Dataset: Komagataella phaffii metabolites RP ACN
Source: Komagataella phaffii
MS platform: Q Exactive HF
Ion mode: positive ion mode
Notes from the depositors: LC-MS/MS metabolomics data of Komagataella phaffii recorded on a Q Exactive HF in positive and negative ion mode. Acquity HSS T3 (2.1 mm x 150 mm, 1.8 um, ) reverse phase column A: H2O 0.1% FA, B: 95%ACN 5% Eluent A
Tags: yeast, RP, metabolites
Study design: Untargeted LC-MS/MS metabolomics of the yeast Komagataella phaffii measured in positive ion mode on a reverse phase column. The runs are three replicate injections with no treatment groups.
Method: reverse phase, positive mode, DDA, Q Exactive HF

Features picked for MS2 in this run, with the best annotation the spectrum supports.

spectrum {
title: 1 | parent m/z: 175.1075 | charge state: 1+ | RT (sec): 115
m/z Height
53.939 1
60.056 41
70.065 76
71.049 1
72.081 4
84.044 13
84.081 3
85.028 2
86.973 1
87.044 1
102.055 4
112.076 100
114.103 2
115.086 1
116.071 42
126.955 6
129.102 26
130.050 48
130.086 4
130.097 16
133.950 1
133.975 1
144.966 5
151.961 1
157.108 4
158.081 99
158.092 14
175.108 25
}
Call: Ion C7H15N2O3+, likely [M+H]+ of C7H14N2O3; structure open. Likely class: Carboxylic acids and derivatives. (p = 0.72).
Chance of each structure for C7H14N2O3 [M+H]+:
N-Alpha-Acetyl-Ornithine, CC(=O)NC(CCCN)C(=O)O 0.21
Glutamine, N-ethyl-, CCNC(CCC(N)=O)C(=O)O 0.03
none of these 0.76
Assigned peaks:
70.065 C4H8N+
84.044 C4H6NO+ (C3H9NO2 lost)
112.076 C6H10NO+ (CH5NO2 lost)
116.071 C5H10NO2+ (C2H5NO lost)
129.102 C6H13N2O+ (CH2O2 lost)
130.050 C5H8NO3+ (C2H7N lost)
158.081 C7H12NO3+ (NH3 lost)
175.108 C7H15N2O3+ (precursor)

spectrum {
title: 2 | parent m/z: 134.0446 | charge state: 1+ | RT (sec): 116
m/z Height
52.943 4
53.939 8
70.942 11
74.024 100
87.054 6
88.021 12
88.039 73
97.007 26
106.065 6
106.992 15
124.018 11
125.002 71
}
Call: Aspartic acid, NC(CC(=O)O)C(=O)O; C4H7NO4, [M+H]+. No standard was run. (p = 0.92).
Chance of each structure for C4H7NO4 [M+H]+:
Aspartic acid, NC(CC(=O)O)C(=O)O 0.92
none of these 0.08
Assigned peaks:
74.024 C2H4NO2+ (C2H4O2 lost)
88.039 C3H6NO2+ (CH2O2 lost)

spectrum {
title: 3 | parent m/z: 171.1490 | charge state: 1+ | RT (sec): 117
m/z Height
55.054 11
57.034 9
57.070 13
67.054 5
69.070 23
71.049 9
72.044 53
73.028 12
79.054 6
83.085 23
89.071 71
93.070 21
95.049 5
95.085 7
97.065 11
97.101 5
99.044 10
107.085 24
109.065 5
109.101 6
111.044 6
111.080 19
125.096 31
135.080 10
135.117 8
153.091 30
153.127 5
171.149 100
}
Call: Ion C9H19N2O+, likely [M+H]+ of C9H18N2O; structure open. (p = 0.99).
Chance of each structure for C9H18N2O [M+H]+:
3-Cyclohexyl-1,1-dimethylurea, CN(C)C(=O)NC1CCCCC1 0.11
none of these 0.89
Assigned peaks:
55.054 C4H7+
57.034 C3H5O+
57.070 C4H9+
67.054 C5H7+
69.070 C5H9+
71.049 C4H7O+
72.044 C3H6NO+ (C6H13N lost)
79.054 C6H7+ (C3H12N2O lost)
83.085 C6H11+ (C3H8N2O lost)
89.071 C3H9N2O+ (C6H10 lost)
93.070 C7H9+ (C2H10N2O lost)
95.085 C7H11+ (C2H8N2O lost)
97.065 C6H9O+ (C3H10N2 lost)
97.101 C7H13+ (C2H6N2O lost)
107.085 C8H11+ (CH8N2O lost)
109.101 C8H13+ (CH6N2O lost)
111.080 C7H11O+ (C2H8N2 lost)
125.096 C8H13O+ (CH6N2 lost)
171.149 C9H19N2O+ (precursor)

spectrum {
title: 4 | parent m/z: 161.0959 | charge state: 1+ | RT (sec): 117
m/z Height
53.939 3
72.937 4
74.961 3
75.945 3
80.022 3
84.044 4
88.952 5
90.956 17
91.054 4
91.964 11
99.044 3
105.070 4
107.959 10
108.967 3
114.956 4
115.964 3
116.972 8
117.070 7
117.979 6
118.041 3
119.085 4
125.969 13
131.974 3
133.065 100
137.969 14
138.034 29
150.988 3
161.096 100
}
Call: The ion is C11H13O+. (p = 0.93).
Assigned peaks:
105.070 C8H9+ (C3H4O lost)
117.070 C9H9+ (C2H4O lost)
119.085 C9H11+ (C2H2O lost)
133.065 C9H9O+ (C2H4 lost)
161.096 C11H13O+ (precursor)

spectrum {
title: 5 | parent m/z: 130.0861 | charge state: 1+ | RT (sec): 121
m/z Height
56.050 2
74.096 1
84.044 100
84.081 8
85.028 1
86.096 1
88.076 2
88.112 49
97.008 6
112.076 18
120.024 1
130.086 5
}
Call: The ion is C6H12NO2+. (p = 1.00).
Assigned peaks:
84.044 C4H6NO+ (C2H6O lost)
84.081 C5H10N+ (CH2O2 lost)
112.076 C6H10NO+ (H2O lost)
130.086 C6H12NO2+ (precursor)

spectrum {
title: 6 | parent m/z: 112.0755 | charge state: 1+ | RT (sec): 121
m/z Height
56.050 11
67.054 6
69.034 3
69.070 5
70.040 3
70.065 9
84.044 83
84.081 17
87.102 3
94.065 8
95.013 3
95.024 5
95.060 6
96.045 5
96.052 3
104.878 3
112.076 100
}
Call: The ion is C6H10NO+. (p = 1.00).
Assigned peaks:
56.050 C3H6N+ (C3H4O lost)
67.054 C5H7+ (CH3NO lost)
69.034 C4H5O+ (C2H5N lost)
69.070 C5H9+ (HNCO lost)
70.065 C4H8N+ (C2H2O lost)
84.044 C4H6NO+ (C2H4 lost)
84.081 C5H10N+ (CO lost)
94.065 C6H8N+ (H2O lost)
96.045 C5H6NO+ (CH4 lost)
112.076 C6H10NO+ (precursor)

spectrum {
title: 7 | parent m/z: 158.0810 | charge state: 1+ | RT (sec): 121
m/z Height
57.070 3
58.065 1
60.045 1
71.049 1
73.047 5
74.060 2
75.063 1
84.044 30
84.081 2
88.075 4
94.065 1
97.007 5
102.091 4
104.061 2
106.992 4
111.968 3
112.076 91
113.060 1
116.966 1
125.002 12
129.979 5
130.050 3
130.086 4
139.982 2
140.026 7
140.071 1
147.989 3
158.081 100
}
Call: The ion is C7H12NO3+. Likely class: Carboxylic acids and derivatives. (p = 1.00).
Chance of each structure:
2-(ethylamino)pentanedioic acid, CCNC(CCC(=O)O)C(=O)O as [M+H-H2O]+ 0.10
1-ethyl-5-oxopyrrolidine-2-carboxylic acid, CCN1C(=O)CCC1C(=O)O as [M+H]+ 0.06
none of these 0.84
Assigned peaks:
84.044 C4H6NO+ (C3H6O2 lost)
102.091 C5H12NO+ (C2O2 lost)
112.076 C6H10NO+ (CH2O2 lost)
130.086 C6H12NO2+ (CO lost)
158.081 C7H12NO3+ (precursor)

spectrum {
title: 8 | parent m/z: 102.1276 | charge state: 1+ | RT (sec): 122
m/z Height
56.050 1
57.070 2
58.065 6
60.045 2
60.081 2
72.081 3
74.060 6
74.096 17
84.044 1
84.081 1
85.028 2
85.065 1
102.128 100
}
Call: Ion C6H16N+, likely [M+H]+ of C6H15N; structure open. (p = 0.97).
Chance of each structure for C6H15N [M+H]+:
Triethylamine, CCN(CC)CC 0.45
none of these 0.55
Assigned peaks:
57.070 C4H9+ (C2H7N lost)
58.065 C3H8N+ (C3H8 lost)
60.081 C3H10N+ (C3H6 lost)
72.081 C4H10N+ (C2H6 lost)
74.096 C4H12N+ (C2H4 lost)
102.128 C6H16N+ (precursor)

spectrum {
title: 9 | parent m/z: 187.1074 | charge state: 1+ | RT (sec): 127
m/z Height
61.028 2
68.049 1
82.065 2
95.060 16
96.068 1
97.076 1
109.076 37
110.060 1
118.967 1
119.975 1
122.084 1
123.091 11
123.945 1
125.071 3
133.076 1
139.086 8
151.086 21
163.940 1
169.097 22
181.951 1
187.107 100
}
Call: Ion C8H15N2O3+, likely [M+H]+ of C8H14N2O3; structure open. Likely class: Azoles. (p = 0.92).
Assigned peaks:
61.028 C2H5O2+
82.065 C5H8N+
95.060 C5H7N2+ (C3H8O3 lost)
109.076 C6H9N2+ (C2H6O3 lost)
123.091 C7H11N2+ (CH2O2 + H2O lost)
125.071 C6H9N2O+ (C2H6O2 lost)
139.086 C7H11N2O+ (CH4O2 lost)
151.086 C8H11N2O+ (2 H2O lost)
169.097 C8H13N2O2+ (H2O lost)
187.107 C8H15N2O3+ (precursor)

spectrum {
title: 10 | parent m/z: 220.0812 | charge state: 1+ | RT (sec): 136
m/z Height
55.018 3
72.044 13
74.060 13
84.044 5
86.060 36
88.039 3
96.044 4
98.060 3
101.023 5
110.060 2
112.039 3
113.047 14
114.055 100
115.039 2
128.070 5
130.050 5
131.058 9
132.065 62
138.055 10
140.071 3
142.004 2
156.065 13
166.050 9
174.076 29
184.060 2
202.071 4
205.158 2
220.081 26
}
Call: Ion C8H14NO6+, likely [M+H]+ of C8H13NO6; structure open. (p = 0.93).
Assigned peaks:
72.044 C3H6NO+
74.060 C3H8NO+
84.044 C4H6NO+
86.060 C4H8NO+
101.023 C4H5O3+
114.055 C5H8NO2+
128.070 C6H10NO2+ (C2H4O4 lost)
130.050 C5H8NO3+ (C3H6O3 lost)
132.065 C5H10NO3+ (C3H4O3 lost)
138.055 C7H8NO2+ (CH6O4 lost)
156.065 C7H10NO3+ (CH2O2 + H2O lost)
166.050 C8H8NO3+ (3 H2O lost)
174.076 C7H12NO4+ (CH2O2 lost)
202.071 C8H12NO5+ (H2O lost)
220.081 C8H14NO6+ (precursor)

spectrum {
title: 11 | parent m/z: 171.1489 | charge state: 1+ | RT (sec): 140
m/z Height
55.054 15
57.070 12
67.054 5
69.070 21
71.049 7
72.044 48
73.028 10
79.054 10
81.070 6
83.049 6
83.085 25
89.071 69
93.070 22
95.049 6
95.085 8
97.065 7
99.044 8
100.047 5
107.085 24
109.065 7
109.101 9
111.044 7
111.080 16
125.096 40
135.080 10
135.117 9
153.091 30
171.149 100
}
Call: Ion C9H19N2O+, likely [M+H]+ of C9H18N2O; structure open. (p = 0.99).
Chance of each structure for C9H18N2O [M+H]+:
3-Cyclohexyl-1,1-dimethylurea, CN(C)C(=O)NC1CCCCC1 0.11
none of these 0.89
Assigned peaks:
55.054 C4H7+
57.070 C4H9+
67.054 C5H7+
69.070 C5H9+
71.049 C4H7O+
72.044 C3H6NO+ (C6H13N lost)
79.054 C6H7+ (C3H12N2O lost)
81.070 C6H9+ (C3H10N2O lost)
83.049 C5H7O+ (C4H12N2 lost)
83.085 C6H11+ (C3H8N2O lost)
89.071 C3H9N2O+ (C6H10 lost)
93.070 C7H9+ (C2H10N2O lost)
95.085 C7H11+ (C2H8N2O lost)
97.065 C6H9O+ (C3H10N2 lost)
107.085 C8H11+ (CH8N2O lost)
109.101 C8H13+ (CH6N2O lost)
111.080 C7H11O+ (C2H8N2 lost)
125.096 C8H13O+ (CH6N2 lost)
171.149 C9H19N2O+ (precursor)

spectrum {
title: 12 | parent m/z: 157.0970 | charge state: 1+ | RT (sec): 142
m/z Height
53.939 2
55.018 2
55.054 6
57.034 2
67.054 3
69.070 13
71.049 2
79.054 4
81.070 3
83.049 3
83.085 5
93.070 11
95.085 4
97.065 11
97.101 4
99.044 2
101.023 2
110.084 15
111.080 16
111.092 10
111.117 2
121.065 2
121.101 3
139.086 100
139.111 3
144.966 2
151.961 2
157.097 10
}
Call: Ion C7H13N2O2+, likely [M+H]+ of C7H12N2O2; structure open. (p = 0.92).
Assigned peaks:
55.054 C4H7+
69.070 C5H9+ (C2H4N2O2 lost)
79.054 C6H7+ (CH6N2O2 lost)
83.085 C6H11+ (CH2N2O2 lost)
97.065 C6H9O+ (CH4N2O lost)
111.092 C6H11N2+ (CH2O2 lost)
139.086 C7H11N2O+ (H2O lost)
157.097 C7H13N2O2+ (precursor)

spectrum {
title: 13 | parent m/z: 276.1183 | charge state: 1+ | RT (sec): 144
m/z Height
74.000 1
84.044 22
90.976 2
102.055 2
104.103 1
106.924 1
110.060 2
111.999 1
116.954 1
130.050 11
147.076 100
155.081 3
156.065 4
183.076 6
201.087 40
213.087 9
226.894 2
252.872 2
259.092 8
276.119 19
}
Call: The ion is C10H18N3O6+. (p = 1.00).
Assigned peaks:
84.044 C4H6NO+
130.050 C5H8NO3+
147.076 C5H11N2O3+
156.065 C7H10NO3+
183.076 C8H11N2O3+ (C2H7NO3 lost)
201.087 C8H13N2O4+ (C2H5NO2 lost)
213.087 C9H13N2O4+ (CH5NO2 lost)
259.092 C10H15N2O6+ (NH3 lost)
276.119 C10H18N3O6+ (precursor)

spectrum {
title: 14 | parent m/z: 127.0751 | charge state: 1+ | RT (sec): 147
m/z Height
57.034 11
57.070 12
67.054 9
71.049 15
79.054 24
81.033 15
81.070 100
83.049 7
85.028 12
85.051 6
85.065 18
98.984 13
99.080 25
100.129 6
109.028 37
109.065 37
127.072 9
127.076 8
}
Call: The ion is C7H11O2+. (p = 1.00).
Assigned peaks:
57.034 C3H5O+ (C4H6O lost)
57.070 C4H9+ (C3H2O2 lost)
67.054 C5H7+ (C2H4O2 lost)
71.049 C4H7O+ (C3H4O lost)
79.054 C6H7+ (CH4O2 lost)
81.033 C5H5O+ (C2H6O lost)
81.070 C6H9+ (CH2O2 lost)
83.049 C5H7O+ (C2H4O lost)
85.028 C4H5O2+ (C3H6 lost)
85.065 C5H9O+ (C2H2O lost)
99.080 C6H11O+ (CO lost)
109.065 C7H9O+ (H2O lost)
127.076 C7H11O2+ (precursor)

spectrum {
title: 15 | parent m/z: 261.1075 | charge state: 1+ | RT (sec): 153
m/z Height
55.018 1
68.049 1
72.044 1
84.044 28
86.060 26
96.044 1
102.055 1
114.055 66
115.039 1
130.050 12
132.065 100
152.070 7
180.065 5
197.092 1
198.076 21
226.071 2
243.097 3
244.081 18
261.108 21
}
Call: Ion C10H17N2O6+, likely [M+H]+ of C10H16N2O6; structure open. (p = 0.99).
Chance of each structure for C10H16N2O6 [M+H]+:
NC(CCC(=O)NCC(=O)CCC(=O)O)C(=O)O (in silico) 0.09
NC(CCC(=O)NC(CCC=O)C(=O)O)C(=O)O 0.06
NC(CCC(=O)NC(C=O)CCC(=O)O)C(=O)O (in silico) 0.03
none of these 0.82
Assigned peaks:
84.044 C4H6NO+
86.060 C4H8NO+
114.055 C5H8NO2+
130.050 C5H8NO3+
132.065 C5H10NO3+
152.070 C8H10NO2+
180.065 C9H10NO3+ (CH7NO3 lost)
198.076 C9H12NO4+ (CH5NO2 lost)
244.081 C10H14NO6+ (NH3 lost)
261.108 C10H17N2O6+ (precursor)

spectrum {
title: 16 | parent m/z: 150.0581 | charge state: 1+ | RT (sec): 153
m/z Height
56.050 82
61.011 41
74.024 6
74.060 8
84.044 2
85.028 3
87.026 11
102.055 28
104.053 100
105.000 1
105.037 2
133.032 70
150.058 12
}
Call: Methionine, C5H11NO2S, [M+H]+, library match (level 2). SMILES CSCCC(N)C(=O)O.
Assigned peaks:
56.050 C3H6N+ (C2H6O2S lost)
61.011 C2H5S+ (C3H7NO2 lost)
74.024 C2H4NO2+ (C3H8S lost)
74.060 C3H8NO+ (C2H4OS lost)
84.044 C4H6NO+ (CH6OS lost)
85.028 C4H5O2+ (CH7NS lost)
87.026 C4H7S+ (CH5NO2 lost)
102.055 C4H8NO2+ (CH4S lost)
104.053 C4H10NS+ (CH2O2 lost)
105.000 C3H5O2S+ (C2H7N lost)
105.037 C4H9OS+ (CH3NO lost)
133.032 C5H9O2S+ (NH3 lost)
150.058 C5H12NO2S+ (precursor)

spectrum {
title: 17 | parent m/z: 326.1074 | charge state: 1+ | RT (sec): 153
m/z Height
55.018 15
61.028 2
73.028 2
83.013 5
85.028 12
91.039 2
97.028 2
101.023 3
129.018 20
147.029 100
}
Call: Ion C11H20NO10+, likely [M+NH4]+ of C11H16O10; structure open. (p = 0.96).
Assigned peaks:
55.018 C3H3O+
83.013 C4H3O2+
85.028 C4H5O2+
129.018 C5H5O4+
147.029 C5H7O5+

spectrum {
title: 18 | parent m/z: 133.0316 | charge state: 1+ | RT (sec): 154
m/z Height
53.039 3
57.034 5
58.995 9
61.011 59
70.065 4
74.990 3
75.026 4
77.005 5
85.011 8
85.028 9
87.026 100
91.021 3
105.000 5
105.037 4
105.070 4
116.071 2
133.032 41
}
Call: The ion is C5H9O2S+. (p = 1.00).
Assigned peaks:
57.034 C3H5O+ (C2H4OS lost)
58.995 C2H3S+ (C3H6O2 lost)
61.011 C2H5S+ (C3H4O2 lost)
75.026 C3H7S+ (C2H2O2 lost)
77.005 C2H5OS+ (C3H4O lost)
85.011 C4H5S+ (CH4O2 lost)
85.028 C4H5O2+ (CH4S lost)
87.026 C4H7S+ (CH2O2 lost)
105.000 C3H5O2S+ (C2H4 lost)
105.037 C4H9OS+ (CO lost)
133.032 C5H9O2S+ (precursor)

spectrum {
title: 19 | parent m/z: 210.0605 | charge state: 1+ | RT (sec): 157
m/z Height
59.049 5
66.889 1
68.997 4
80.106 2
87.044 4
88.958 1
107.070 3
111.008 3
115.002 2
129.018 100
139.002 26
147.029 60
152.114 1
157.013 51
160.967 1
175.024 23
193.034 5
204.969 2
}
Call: Level 2: Citric acid | C6H8O7 | [M+NH4]+ | O=C(O)CC(O)(CC(=O)O)C(=O)O.
Assigned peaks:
68.997 C3HO2+
111.008 C5H3O3+ (CH9NO4 lost)
115.002 C4H3O4+ (C2H9NO3 lost)
129.018 C5H5O4+ (CH7NO3 lost)
147.029 C5H7O5+ (CH5NO2 lost)
157.013 C6H5O5+ (2 H2O + NH3 lost)
175.024 C6H7O6+ (H2O + NH3 lost)
193.034 C6H9O7+ (NH3 lost)

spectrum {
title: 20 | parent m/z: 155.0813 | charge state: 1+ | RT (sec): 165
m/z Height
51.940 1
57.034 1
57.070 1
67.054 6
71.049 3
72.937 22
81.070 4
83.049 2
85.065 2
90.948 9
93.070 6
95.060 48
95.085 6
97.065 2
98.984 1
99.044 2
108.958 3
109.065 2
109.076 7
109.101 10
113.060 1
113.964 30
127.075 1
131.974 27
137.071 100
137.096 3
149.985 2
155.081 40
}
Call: Ion C7H11N2O2+, likely [M+H]+ of C7H10N2O2; structure open. (p = 0.99).
Assigned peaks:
67.054 C5H7+ (C2H4N2O2 lost)
81.070 C6H9+ (CH2N2O2 lost)
95.060 C5H7N2+ (C2H4O2 lost)
109.076 C6H9N2+ (CH2O2 lost)
137.071 C7H9N2O+ (H2O lost)
155.081 C7H11N2O2+ (precursor)

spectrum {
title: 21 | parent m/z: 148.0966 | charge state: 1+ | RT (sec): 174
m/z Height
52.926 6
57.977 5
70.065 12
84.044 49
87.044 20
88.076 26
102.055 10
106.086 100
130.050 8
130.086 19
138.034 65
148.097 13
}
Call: The ion is C6H14NO3+. (p = 1.00).
Assigned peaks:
70.065 C4H8N+ (C2H6O3 lost)
84.044 C4H6NO+ (C2H8O2 lost)
87.044 C4H7O2+ (C2H7NO lost)
88.076 C4H10NO+ (C2H4O2 lost)
102.055 C4H8NO2+ (C2H6O lost)
106.086 C4H12NO2+ (C2H2O lost)
130.086 C6H12NO2+ (H2O lost)
148.097 C6H14NO3+ (precursor)

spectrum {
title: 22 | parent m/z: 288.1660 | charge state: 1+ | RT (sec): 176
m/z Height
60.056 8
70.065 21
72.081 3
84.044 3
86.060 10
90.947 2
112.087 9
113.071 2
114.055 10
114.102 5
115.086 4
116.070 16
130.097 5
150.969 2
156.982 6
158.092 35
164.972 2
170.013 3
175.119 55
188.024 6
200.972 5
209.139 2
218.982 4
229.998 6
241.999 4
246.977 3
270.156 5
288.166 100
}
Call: Ion C11H22N5O4+, likely [M+H]+ of C11H21N5O4; structure open. Likely class: Carboxylic acids and derivatives. (p = 0.95).
Assigned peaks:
70.065 C4H8N+
72.081 C4H10N+
84.044 C4H6NO+
86.060 C4H8NO+
112.087 C5H10N3+
114.055 C5H8NO2+
114.102 C5H12N3+
115.086 C5H11N2O+
116.070 C5H10NO2+
130.097 C5H12N3O+
158.092 C6H12N3O2+
175.119 C6H15N4O2+
270.156 C11H20N5O3+ (H2O lost)
288.166 C11H22N5O4+ (precursor)
